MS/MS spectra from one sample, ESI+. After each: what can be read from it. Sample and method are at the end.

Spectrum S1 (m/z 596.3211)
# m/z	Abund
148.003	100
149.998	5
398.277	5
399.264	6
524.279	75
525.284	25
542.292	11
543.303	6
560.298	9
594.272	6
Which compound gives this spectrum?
Likely formula C29H51NO8S ([M+Na]+, ion C29H51NNaO8S+). tR 4.1 min.
Peak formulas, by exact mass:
543.303: C28H47O8S+ (loss of CH4NNa)
398.277: C18H40NO8+
149.998: C5H5NNaOS+

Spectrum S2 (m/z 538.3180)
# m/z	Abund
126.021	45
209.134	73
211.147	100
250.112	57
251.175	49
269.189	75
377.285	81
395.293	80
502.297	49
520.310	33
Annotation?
Tentative composition C29H48NO6S+. tR 4.6 min.
Peak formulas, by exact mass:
520.310: C29H46NO5S+ (loss of H2O)
502.297: C29H44NO4S+ (loss of 2 H2O)
395.293: C27H39O2+
269.189: C19H25O+
250.112: C10H20NO4S+
211.147: C16H19+
126.021: C2H8NO3S+

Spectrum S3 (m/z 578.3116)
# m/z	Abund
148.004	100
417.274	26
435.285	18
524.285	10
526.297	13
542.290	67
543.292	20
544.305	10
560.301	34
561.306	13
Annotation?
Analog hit: Taurodeoxycholic acid | CC(CCC(=O)NCCS(=O)(=O)O)C1CCC2C3CCC4CC(O)CCC4(C)C3CC(O)C12C | [M+Na]+ | delta +56.0262 | +C3H4O. Likely C29H49NO7S, observed as [M+Na]+. The link is tentative. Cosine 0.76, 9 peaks. tR 4.7 min.
Peak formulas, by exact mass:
560.301: C29H47NNaO6S+ (loss of H2O)

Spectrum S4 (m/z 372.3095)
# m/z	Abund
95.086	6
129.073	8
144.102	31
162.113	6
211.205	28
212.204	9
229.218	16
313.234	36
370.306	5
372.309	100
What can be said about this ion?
The ion is C21H42NO4+. tR 5.6 min.
Peak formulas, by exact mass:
313.234: C18H33O4+ (loss of C3H9N)
229.218: C14H29O2+
211.205: C14H27O+
162.113: C7H16NO3+
144.102: C7H14NO2+
95.086: C7H11+

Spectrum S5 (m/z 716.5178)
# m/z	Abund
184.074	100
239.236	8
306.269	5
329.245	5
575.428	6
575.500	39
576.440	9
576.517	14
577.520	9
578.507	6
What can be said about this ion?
The ion is C39H75NO8P+. tR 8.0 min.
Peak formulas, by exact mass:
577.520: C37H69O4+
576.440: C31H63NO6P+
575.500: C37H67O4+
329.245: C22H33O2+
239.236: C16H31O+

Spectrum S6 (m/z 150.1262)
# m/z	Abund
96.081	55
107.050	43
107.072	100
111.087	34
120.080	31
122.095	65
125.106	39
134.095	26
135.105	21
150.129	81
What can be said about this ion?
The ion is C10H16N+. tR 12.1 min.
Peak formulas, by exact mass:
150.129: precursor
134.095: C9H12N+ (loss of CH4)
120.080: C8H10N+ (loss of C2H6)
96.081: C6H10N+ (loss of C4H6)

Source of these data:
Source given for the study: animalia
Mass spectrometer: maXis
Preparation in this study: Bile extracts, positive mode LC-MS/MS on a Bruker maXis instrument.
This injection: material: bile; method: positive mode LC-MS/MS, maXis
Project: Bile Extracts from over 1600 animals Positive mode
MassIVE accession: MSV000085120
